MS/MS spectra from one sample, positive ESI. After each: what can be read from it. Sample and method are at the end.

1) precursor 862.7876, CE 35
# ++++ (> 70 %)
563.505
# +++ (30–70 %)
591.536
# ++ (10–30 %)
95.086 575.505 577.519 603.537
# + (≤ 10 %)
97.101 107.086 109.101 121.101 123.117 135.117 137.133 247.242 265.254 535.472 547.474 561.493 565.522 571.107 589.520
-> [M+NH4]+ of TG 51:2, C54H100O6 (rule-based lipid annotation). tR 12.5 min.
Fragment ions: 95.086: C7H11+; 97.101: C7H13+; 109.101: C8H13+; 121.101: C9H13+; 135.117: C10H15+; 265.254: C18H33O+; 547.474: C35H63O4+; 563.505: C36H67O4+; 575.505: C37H67O4+; 577.519: C37H69O4+; 589.520: C38H69O4+; 591.536: C38H71O4+; 603.537: C39H71O4+

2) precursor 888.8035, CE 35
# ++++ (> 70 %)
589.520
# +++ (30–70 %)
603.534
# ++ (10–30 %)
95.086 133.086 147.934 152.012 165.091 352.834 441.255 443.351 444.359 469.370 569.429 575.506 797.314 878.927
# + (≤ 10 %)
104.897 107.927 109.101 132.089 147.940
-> Level 3: TG 53:3 | C56H102O6 | [M+NH4]+. Sum composition; the individual chains are not resolved. tR 12.5 min.
Fragment ions: 95.086: C7H11+; 109.101: C8H13+; 165.091: C10H13O2+; 443.351: C29H47O3+; 589.520: C38H69O4+; 603.534: C39H71O4+

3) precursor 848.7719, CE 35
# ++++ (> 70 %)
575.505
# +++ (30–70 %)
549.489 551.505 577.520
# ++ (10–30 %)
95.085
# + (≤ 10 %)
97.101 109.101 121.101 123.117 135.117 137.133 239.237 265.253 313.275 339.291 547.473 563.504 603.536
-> [M+NH4]+ of TG 50:2, C53H98O6 (rule-based lipid annotation). tR 12.5 min.
Fragment ions: 95.085: C7H11+; 109.101: C8H13+; 135.117: C10H15+; 547.473: C35H63O4+; 549.489: C35H65O4+; 551.505: C35H67O4+; 575.505: C37H67O4+; 577.520: C37H69O4+; 603.536: C39H71O4+

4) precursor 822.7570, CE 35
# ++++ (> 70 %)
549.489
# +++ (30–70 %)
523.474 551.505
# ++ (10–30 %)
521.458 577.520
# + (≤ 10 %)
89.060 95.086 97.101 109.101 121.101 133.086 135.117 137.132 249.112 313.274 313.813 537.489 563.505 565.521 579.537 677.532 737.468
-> Level 3: TG 48:1 | C51H96O6 | [M+NH4]+. tR 12.5 min.
Fragment ions: 95.086: C7H11+; 109.101: C8H13+; 121.101: C9H13+; 135.117: C10H15+; 313.274: C19H37O3+; 521.458: C33H61O4+; 523.474: C33H63O4+; 537.489: C34H65O4+; 549.489: C35H65O4+; 551.505: C35H67O4+; 563.505: C36H67O4+; 577.520: C37H69O4+; 579.537: C37H71O4+

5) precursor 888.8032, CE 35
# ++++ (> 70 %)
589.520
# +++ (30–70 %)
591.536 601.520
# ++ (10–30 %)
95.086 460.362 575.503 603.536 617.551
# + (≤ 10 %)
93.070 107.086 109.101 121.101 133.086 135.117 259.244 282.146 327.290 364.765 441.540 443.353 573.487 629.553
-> triacylglycerol; TG 53:3; C56H102O6; [M+NH4]+. tR 12.6 min.
Fragment ions: 93.070: C7H9+; 95.086: C7H11+; 109.101: C8H13+; 121.101: C9H13+; 135.117: C10H15+; 460.362: C25H50NO6+; 573.487: C37H65O4+; 575.503: C37H67O4+; 589.520: C38H69O4+; 591.536: C38H71O4+; 601.520: C39H69O4+; 603.536: C39H71O4+; 617.551: C40H73O4+

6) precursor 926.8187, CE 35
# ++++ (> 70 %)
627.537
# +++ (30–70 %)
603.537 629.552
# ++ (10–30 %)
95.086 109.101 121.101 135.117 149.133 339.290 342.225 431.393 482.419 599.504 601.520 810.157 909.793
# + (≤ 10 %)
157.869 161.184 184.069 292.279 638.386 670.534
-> Lipid: TG 56:5 (C59H104O6, [M+NH4]+). tR 12.6 min.
Fragment ions: 95.086: C7H11+; 109.101: C8H13+; 121.101: C9H13+; 135.117: C10H15+; 149.133: C11H17+; 339.290: C21H39O3+; 599.504: C39H67O4+; 601.520: C39H69O4+; 603.537: C39H71O4+; 627.537: C41H71O4+; 629.552: C41H73O4+; 909.793: C59H105O6+

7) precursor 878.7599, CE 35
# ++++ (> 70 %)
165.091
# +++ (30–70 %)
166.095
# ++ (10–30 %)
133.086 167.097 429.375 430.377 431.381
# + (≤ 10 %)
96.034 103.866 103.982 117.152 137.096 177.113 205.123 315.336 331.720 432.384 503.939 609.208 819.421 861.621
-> The ion is C55H101NNaO5+. This ion alone may not settle the call. tR 12.6 min.
Fragment ions: 137.096: C9H13O+; 165.091: C10H13O2+; 205.123: C13H17O2+

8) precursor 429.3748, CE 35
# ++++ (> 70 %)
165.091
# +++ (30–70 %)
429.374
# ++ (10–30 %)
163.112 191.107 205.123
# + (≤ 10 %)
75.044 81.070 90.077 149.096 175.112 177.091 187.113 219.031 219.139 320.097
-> The ion is C29H49O2+. Likely class: Prenol lipids. tR 12.6 min.
Fragment ions: 81.070: C6H9+; 149.096: C10H13O+; 163.112: C11H15O+; 165.091: C10H13O2+; 177.091: C11H13O2+; 191.107: C12H15O2+; 205.123: C13H17O2+; 219.139: C14H19O2+; 429.374: precursor
Ranked candidates for C29H48O2 [M+H]+: Cc1c(C)c2c(c(C)c1O)CCC(C)(C=CCC(C)CCCC(C)CCCC(C)C)O2 26%; none of these 74%

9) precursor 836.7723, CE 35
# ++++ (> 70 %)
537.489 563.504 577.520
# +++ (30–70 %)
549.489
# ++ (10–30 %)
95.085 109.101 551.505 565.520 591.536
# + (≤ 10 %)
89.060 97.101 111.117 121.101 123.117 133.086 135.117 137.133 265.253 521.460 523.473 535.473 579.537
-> Lipid: TG 49:1 (C52H98O6, [M+NH4]+). tR 12.6 min.
Fragment ions: 95.085: C7H11+; 97.101: C7H13+; 109.101: C8H13+; 111.117: C8H15+; 123.117: C9H15+; 523.473: C33H63O4+; 535.473: C34H63O4+; 537.489: C34H65O4+; 549.489: C35H65O4+; 551.505: C35H67O4+; 563.504: C36H67O4+; 565.520: C36H69O4+; 577.520: C37H69O4+; 591.536: C38H71O4+

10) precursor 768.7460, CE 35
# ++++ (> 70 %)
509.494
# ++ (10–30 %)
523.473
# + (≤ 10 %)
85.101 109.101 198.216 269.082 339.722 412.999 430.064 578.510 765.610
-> No annotation. tR 12.6 min.

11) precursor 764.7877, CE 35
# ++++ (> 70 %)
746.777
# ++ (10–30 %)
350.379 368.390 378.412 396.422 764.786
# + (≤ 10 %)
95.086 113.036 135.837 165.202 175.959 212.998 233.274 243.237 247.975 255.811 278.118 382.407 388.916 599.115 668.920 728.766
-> No annotation. tR 12.7 min.

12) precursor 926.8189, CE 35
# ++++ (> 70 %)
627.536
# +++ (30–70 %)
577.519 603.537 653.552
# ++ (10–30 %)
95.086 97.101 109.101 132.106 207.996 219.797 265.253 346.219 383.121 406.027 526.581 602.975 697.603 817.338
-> [M+NH4]+ of TG 56:5, C59H104O6 (rule-based lipid annotation). tR 12.7 min.
Fragment ions: 95.086: C7H11+; 97.101: C7H13+; 109.101: C8H13+; 265.253: C18H33O+; 577.519: C37H69O4+; 603.537: C39H71O4+; 627.536: C41H71O4+; 653.552: C43H73O4+; 697.603: C45H79NO4+•

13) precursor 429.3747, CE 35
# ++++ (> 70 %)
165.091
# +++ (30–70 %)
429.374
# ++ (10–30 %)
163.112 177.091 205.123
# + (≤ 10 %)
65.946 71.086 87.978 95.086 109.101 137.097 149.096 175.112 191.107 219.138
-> The ion is C29H49O2+. Likely class: Prenol lipids. tR 12.7 min.
Fragment ions: 71.086: C5H11+; 95.086: C7H11+; 109.101: C8H13+; 137.097: C9H13O+; 149.096: C10H13O+; 163.112: C11H15O+; 165.091: C10H13O2+; 175.112: C12H15O+; 177.091: C11H13O2+; 191.107: C12H15O2+; 205.123: C13H17O2+; 219.138: C14H19O2+; 429.374: precursor
Ranked candidates for C29H48O2 [M+H]+: Cc1c(C)c2c(c(C)c1O)CCC(C)(C=CCC(C)CCCC(C)CCCC(C)C)O2 26%; none of these 74%

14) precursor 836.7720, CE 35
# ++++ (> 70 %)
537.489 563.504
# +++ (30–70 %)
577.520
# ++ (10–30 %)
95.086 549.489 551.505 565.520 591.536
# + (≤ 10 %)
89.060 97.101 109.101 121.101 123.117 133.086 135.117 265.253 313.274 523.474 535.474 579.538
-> Level 3: TG 49:1 | C52H98O6 | [M+NH4]+. tR 12.7 min.
Fragment ions: 95.086: C7H11+; 97.101: C7H13+; 109.101: C8H13+; 523.474: C33H63O4+; 535.474: C34H63O4+; 537.489: C34H65O4+; 549.489: C35H65O4+; 551.505: C35H67O4+; 563.504: C36H67O4+; 565.520: C36H69O4+; 577.520: C37H69O4+; 591.536: C38H71O4+

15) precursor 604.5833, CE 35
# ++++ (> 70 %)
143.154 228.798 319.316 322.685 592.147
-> Unassigned. tR 12.7 min.

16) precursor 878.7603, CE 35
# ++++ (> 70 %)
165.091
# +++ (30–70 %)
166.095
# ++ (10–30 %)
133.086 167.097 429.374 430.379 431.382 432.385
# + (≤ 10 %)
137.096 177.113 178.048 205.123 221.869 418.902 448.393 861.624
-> The ion is C55H101NNaO5+. This ion alone may not settle the call. tR 12.7 min.
Fragment ions: 137.096: C9H13O+; 165.091: C10H13O2+; 429.374: C29H49O2+; 432.385: C28H50NO2+

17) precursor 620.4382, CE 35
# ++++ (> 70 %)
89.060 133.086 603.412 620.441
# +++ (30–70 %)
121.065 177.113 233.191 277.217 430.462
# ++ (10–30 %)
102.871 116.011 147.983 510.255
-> Ion C32H62NO10+, likely [M+NH4]+ of C32H58O10; structure open. tR 12.7 min.
Fragment ions: 89.060: C4H9O2+; 121.065: C8H9O+; 177.113: C8H17O4+; 233.191: C16H25O+; 277.217: C18H29O2+; 603.412: C32H59O10+; 620.441: precursor
Ranked candidates for C32H58O10 [M+NH4]+: Igepal CA, CC(C)(C)CC(C)(C)c1ccc(OCCOCCOCCOCCOCCOCCOCCOCCOCCO)cc1 29%; CCCCCCCCc1ccc(OCCOCCOCCOCCOCCOCCOCCOCCOCCO)cc1 17%; CCCCCCCCc1ccccc1OCCOCCOCCOCCOCCOCCOCCOCCOCCO 3%; none of these 51%

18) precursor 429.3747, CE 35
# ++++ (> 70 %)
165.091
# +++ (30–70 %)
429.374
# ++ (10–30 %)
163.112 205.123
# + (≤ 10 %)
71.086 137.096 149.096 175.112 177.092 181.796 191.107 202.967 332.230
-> The ion is C29H49O2+. Likely class: Prenol lipids. tR 12.7 min.
Fragment ions: 71.086: C5H11+; 137.096: C9H13O+; 149.096: C10H13O+; 163.112: C11H15O+; 165.091: C10H13O2+; 175.112: C12H15O+; 177.092: C11H13O2+; 191.107: C12H15O2+; 205.123: C13H17O2+; 429.374: precursor
Ranked candidates for C29H48O2 [M+H]+: Cc1c(C)c2c(c(C)c1O)CCC(C)(C=CCC(C)CCCC(C)CCCC(C)C)O2 26%; none of these 74%

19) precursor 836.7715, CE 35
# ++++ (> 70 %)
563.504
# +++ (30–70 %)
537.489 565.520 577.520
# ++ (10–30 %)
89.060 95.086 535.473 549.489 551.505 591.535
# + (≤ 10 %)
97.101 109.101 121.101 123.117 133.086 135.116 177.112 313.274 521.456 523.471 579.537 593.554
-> triacylglycerol; TG 49:1; C52H98O6; [M+NH4]+. Sum composition; the individual chains are not resolved. tR 12.7 min.
Fragment ions: 95.086: C7H11+; 97.101: C7H13+; 109.101: C8H13+; 123.117: C9H15+; 313.274: C19H37O3+; 535.473: C34H63O4+; 537.489: C34H65O4+; 549.489: C35H65O4+; 551.505: C35H67O4+; 563.504: C36H67O4+; 565.520: C36H69O4+; 577.520: C37H69O4+; 591.535: C38H71O4+

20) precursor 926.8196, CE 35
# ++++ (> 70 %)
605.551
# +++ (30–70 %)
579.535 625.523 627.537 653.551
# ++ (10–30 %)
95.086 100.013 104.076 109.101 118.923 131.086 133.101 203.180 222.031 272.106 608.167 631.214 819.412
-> Ion C59H108NO6+, likely [M+NH4]+ of C59H104O6; structure open. Likely class: Glycerolipids. tR 12.8 min.
Fragment ions: 95.086: C7H11+; 109.101: C8H13+; 131.086: C10H11+; 203.180: C15H23+; 272.106: C16H16O4+•; 579.535: C37H71O4+; 605.551: C39H73O4+; 627.537: C41H71O4+; 653.551: C43H73O4+

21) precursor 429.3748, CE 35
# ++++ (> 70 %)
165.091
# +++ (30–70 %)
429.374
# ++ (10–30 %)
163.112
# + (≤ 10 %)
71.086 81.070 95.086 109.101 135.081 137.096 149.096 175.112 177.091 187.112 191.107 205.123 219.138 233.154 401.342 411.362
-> The ion is C29H49O2+. Likely class: Prenol lipids. tR 12.8 min.
Fragment ions: 137.096: C9H13O+; 149.096: C10H13O+; 163.112: C11H15O+; 165.091: C10H13O2+; 175.112: C12H15O+; 177.091: C11H13O2+; 191.107: C12H15O2+; 205.123: C13H17O2+; 219.138: C14H19O2+; 429.374: precursor

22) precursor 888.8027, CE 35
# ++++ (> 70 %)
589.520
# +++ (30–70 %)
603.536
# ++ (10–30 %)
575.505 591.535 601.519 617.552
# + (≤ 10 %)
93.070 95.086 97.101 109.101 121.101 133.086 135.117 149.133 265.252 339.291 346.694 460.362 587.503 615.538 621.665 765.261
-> Level 3: TG 53:3 | C56H102O6 | [M+NH4]+. tR 12.8 min.
Fragment ions: 95.086: C7H11+; 97.101: C7H13+; 109.101: C8H13+; 121.101: C9H13+; 135.117: C10H15+; 265.252: C18H33O+; 460.362: C25H50NO6+; 575.505: C37H67O4+; 587.503: C38H67O4+; 589.520: C38H69O4+; 591.535: C38H71O4+; 601.519: C39H69O4+; 603.536: C39H71O4+; 617.552: C40H73O4+

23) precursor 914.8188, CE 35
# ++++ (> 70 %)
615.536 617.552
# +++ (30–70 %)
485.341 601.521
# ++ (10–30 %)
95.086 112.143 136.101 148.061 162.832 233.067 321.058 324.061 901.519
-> Ion C58H108NO6+, likely [M+NH4]+ of C58H104O6; structure open. Likely class: Glycerolipids. tR 12.8 min.
Fragment ions: 95.086: C7H11+; 601.521: C39H69O4+; 615.536: C40H71O4+; 617.552: C40H73O4+

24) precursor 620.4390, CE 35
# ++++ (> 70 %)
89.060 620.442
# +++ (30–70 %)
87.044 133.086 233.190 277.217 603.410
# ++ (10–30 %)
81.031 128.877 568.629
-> Ion C32H62NO10+, likely [M+NH4]+ of C32H58O10; structure open. tR 12.8 min.
Fragment ions: 87.044: C4H7O2+; 89.060: C4H9O2+; 233.190: C16H25O+; 277.217: C18H29O2+; 603.410: C32H59O10+; 620.442: precursor
Ranked candidates for C32H58O10 [M+NH4]+: Igepal CA, CC(C)(C)CC(C)(C)c1ccc(OCCOCCOCCOCCOCCOCCOCCOCCOCCO)cc1 29%; CCCCCCCCc1ccc(OCCOCCOCCOCCOCCOCCOCCOCCOCCO)cc1 17%; CCCCCCCCc1ccccc1OCCOCCOCCOCCOCCOCCOCCOCCOCCO 3%; none of these 51%

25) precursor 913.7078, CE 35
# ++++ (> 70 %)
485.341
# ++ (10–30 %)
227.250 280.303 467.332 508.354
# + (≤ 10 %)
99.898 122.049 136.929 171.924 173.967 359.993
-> Unassigned. tR 12.8 min.

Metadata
Source: Homo sapiens
Mass spectrometer: Obitrap ID-X Tribrid
This injection: material: tibial bone; time: 219 days post-mortem; method: reversed-phase C18, positive ESI, lipidomics; decomposition stage: Skeletonised; clinical group: deceased body donor
Dataset: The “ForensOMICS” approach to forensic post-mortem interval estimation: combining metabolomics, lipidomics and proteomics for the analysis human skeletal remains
